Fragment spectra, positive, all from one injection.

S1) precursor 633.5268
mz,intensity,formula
161.132,4,C12H17+
179.142,4,C12H19O+
245.225,19,
263.238,34,C18H31O+
281.248,100,C18H33O2+
299.259,14,C18H35O3+
317.269,10,C18H37O4+
Best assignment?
Ion formula C36H73O8+; adduct and structure open. Class: Fatty Acyls. Estimated probability 0.99. Eluted at 417 s.
Possible structures for C18H36O4 [2M+H]+ (probability): 9,10-Dihydroxystearic acid, CCCCCCCCC(O)C(O)CCCCCCCC(=O)O 30%; CC(O)CCCCCCC(O)CCCCCCCCC(=O)O (in silico) 3%; other 67%

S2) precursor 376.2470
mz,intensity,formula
67.057,43,
79.056,86,
81.071,56,C6H9+
91.056,77,C7H7+
93.071,85,C7H9+
105.071,46,C8H9+
107.050,51,C7H7O+
107.086,49,C8H11+
117.071,79,C9H9+
119.085,61,C9H11+
128.061,52,
129.070,67,C10H9+
130.086,45,C6H12NO2+
131.086,100,C10H11+
133.103,41,C10H13+
135.044,41,C8H7O2+
141.070,51,C11H9+
143.086,68,C11H11+
145.101,70,C11H13+
155.083,46,
157.104,71,
169.099,39,
Annotation?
Ion formula C22H34NO4+; adduct and structure open. Estimated probability 0.96. Eluted at 403 s.

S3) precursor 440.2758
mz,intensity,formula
60.082,5,C3H10N+
86.099,15,
104.108,31,C5H14NO+
125.000,16,C2H6O4P+
166.064,6,C5H13NO3P+
184.073,100,C5H15NO4P+
257.209,9,
258.113,4,C8H21NO6P+
363.201,5,
422.265,15,C20H41NO6P+
422.280,7,
440.278,93,C20H43NO7P+ (precursor)
What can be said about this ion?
Fragments are those of a lysophosphatidylcholine. Mass fits LPC 12:0, C20H42NO7P, as [M+H]+. The spectrum gives chain length, not branching or attachment site. Eluted at 393 s.

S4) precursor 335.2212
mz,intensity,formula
55.057,8,
67.056,6,
77.040,13,C6H5+
79.055,30,C6H7+
81.071,8,C6H9+
91.055,13,C7H7+
93.071,21,C7H9+
107.051,15,
107.087,9,C8H11+
109.066,7,C7H9O+
111.045,10,C6H7O2+
117.070,7,C9H9+
119.084,6,
121.065,11,C8H9O+
121.101,8,C9H13+
125.097,6,C8H13O+
131.087,8,C10H11+
163.150,8,C12H19+
191.143,100,C13H19O+
269.175,5,C15H25O4+
317.213,7,C20H29O3+
335.223,80,C20H31O4+ (precursor)
What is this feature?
Ion formula probably C20H31O4+. Estimated probability 0.74. Eluted at 404 s.

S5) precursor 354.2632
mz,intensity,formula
67.056,30,
69.072,35,
79.056,46,
81.071,38,C6H9+
91.056,100,C7H7+
93.071,40,C7H9+
105.070,71,C8H9+
115.054,27,C9H7+
117.070,66,C9H9+
119.086,75,C9H11+
129.070,57,C10H9+
131.086,64,C10H11+
133.101,48,C10H13+
143.085,40,C11H11+
145.102,24,C11H13+
147.081,60,C10H11O+
149.096,29,C10H13O+
157.099,28,
161.096,34,C11H13O+
165.092,47,C10H13O2+
171.117,23,C13H15+
217.160,25,
Best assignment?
Likely formula C20H32O4 ([M+NH4]+, ion C20H36NO4+). Estimated probability 0.91. Eluted at 415 s.

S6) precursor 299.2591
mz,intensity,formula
55.057,66,
57.072,41,
67.056,67,
69.071,71,C5H9+
71.087,43,C5H11+
79.055,27,C6H7+
81.071,100,C6H9+
83.086,46,C6H11+
95.086,93,C7H11+
97.101,36,C7H13+
105.070,26,C8H9+
109.102,38,C8H13+
119.085,38,C9H11+
121.102,31,C9H13+
123.117,28,C9H15+
133.101,43,C10H13+
147.117,43,C11H15+
155.144,31,C10H19O+
161.133,35,C12H17+
245.226,67,C18H29+
263.235,44,
281.246,32,
What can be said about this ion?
Ion formula C18H35O3+; adduct and structure open. Class: Fatty Acyls. Estimated probability 1.00. Eluted at 417 s.

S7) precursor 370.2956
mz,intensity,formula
60.084,5,
85.030,90,
144.102,6,C7H14NO2+
191.179,6,C14H23+
209.190,4,C14H25O+
311.223,15,C18H31O4+
370.297,100,C21H40NO4+ (precursor)
Identity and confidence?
Level 3: CAR 14:1 | C21H39NO4 | [M+H]+. Eluted at 393 s.

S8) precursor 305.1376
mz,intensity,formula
109.028,6,C6H5O2+
137.025,9,C7H5O3+
165.018,25,C8H5O4+
193.014,100,C9H5O5+
305.140,10,C17H21O5+ (precursor)
Annotation?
Ion formula probably C17H21O5+. Estimated probability 0.75. Eluted at 395 s.

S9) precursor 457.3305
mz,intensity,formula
98.986,16,
117.070,14,C9H9+
129.070,10,C10H9+
131.086,28,C10H11+
145.101,18,C11H13+
159.117,12,C12H15+
169.101,9,C13H13+
173.021,11,
173.133,12,C13H17+
183.117,10,C14H15+
185.132,9,
187.148,18,C14H19+
197.132,8,C15H17+
201.164,18,C15H21+
211.147,7,
243.210,17,C18H27+
257.227,13,C19H29+
267.212,35,C20H27+
285.222,100,C20H29O+
359.259,27,C23H35O3+
411.328,8,C28H43O2+
439.230,7,
What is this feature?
Ion formula probably C29H45O4+. Estimated probability 0.80. Eluted at 396 s.

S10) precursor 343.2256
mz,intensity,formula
79.055,41,C6H7+
91.055,54,C7H7+
93.069,42,C7H9+
105.070,60,C8H9+
115.056,33,
117.071,48,C9H9+
128.062,38,
129.070,57,C10H9+
131.085,38,C10H11+
141.070,42,C11H9+
143.087,47,C11H11+
145.100,39,
147.115,32,
153.067,26,
155.084,58,
157.099,39,
167.088,31,
169.102,42,C13H13+
183.115,26,
227.183,40,
325.216,60,C22H29O2+
343.230,100,C22H31O3+ (precursor)
Identity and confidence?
Ion formula C22H31O3+; adduct and structure open. Estimated probability 1.00. Eluted at 407 s.
Possible structures for C22H32O4 [M+H-H2O]+ (probability): Iloprost, CC#CCC(C)C(O)C=CC1C(O)CC2CC(=CCCCC(=O)O)CC21 48%; other 52%

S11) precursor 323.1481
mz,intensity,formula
109.030,4,C6H5O2+
137.024,7,C7H5O3+
165.019,19,C8H5O4+
193.014,100,C9H5O5+
305.140,30,C17H21O5+
Annotation?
Likely formula C17H22O6 ([M+H]+, ion C17H23O6+). Estimated probability 0.71. Eluted at 398 s.
Possible structures for C17H22O6 [M+H]+ (probability): 4-(2-ethylhexoxycarbonyl)benzene-1,3-dicarboxylic acid, CCCCC(CC)COC(=O)c1ccc(C(=O)O)cc1C(=O)O 15%; 4-octoxycarbonylphthalic acid, CCCCCCCCOC(=O)c1ccc(C(=O)O)c(C(=O)O)c1 5%; 6-octoxycarbonyl-1,3-benzodioxole-5-carboxylic acid, CCCCCCCCOC(=O)c1cc2c(cc1C(=O)O)OCO2 4%; other 76%

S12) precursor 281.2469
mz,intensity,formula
55.058,73,
57.073,39,
67.057,58,
69.072,71,C5H9+
79.055,27,C6H7+
81.071,100,C6H9+
83.087,40,C6H11+
91.056,34,
93.070,35,C7H9+
95.086,73,C7H11+
97.102,49,C7H13+
105.071,33,C8H9+
107.086,25,C8H11+
109.101,47,C8H13+
119.086,52,C9H11+
121.102,27,C9H13+
133.101,44,C10H13+
135.119,23,
147.116,41,C11H15+
161.132,31,
175.149,23,
245.229,45,C18H29+
Which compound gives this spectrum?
Ion formula C18H33O2+; adduct and structure open. Class: Fatty Acyls. Estimated probability 1.00. Possibly an in-source product of S6. Eluted at 415 s.

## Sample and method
Sample origin: Homo sapiens
MS platform: Q-Tof Premier
Study design: Serum metabolomics of human samples analysed by LC-MS on a Q-Tof Premier.
Method: Q-Tof Premier
Material: serum
Data set: serum metabolomics
